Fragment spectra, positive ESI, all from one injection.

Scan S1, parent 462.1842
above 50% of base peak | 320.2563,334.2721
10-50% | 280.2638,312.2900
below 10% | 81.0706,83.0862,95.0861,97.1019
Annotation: Unassigned. Elutes at 489 s.

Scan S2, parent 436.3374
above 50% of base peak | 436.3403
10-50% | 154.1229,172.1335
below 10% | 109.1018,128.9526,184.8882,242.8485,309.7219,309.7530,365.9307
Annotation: No confident match or formula. Elutes at 504 s.

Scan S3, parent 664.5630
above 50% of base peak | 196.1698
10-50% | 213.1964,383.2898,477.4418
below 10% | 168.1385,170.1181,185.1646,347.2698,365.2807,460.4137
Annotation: Unknown. Elutes at 507 s.

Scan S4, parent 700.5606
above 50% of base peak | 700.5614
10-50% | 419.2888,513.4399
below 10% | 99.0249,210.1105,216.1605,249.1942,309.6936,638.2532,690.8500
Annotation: Unassigned. Elutes at 526 s.

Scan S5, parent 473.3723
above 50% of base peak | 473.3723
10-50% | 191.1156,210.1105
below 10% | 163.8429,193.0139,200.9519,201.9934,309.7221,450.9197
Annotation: Not annotated. Elutes at 533 s.

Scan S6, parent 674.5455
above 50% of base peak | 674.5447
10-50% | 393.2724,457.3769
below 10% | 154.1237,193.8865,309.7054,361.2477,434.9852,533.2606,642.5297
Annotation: No confident match or formula. Elutes at 536 s.

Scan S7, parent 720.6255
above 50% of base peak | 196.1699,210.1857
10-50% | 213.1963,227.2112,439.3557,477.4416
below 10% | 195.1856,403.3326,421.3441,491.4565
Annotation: Unknown. Elutes at 579 s.

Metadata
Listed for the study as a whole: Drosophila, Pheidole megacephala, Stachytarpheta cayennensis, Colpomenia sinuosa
MS platform: Q Exactive
This injection: material: seawater dissolved organic matter; method: C18 reverse phase, positive mode, Q Exactive; latitude and longitude as deposited: 21.65 N, 158.07 W; extract: methanol (100%)
Data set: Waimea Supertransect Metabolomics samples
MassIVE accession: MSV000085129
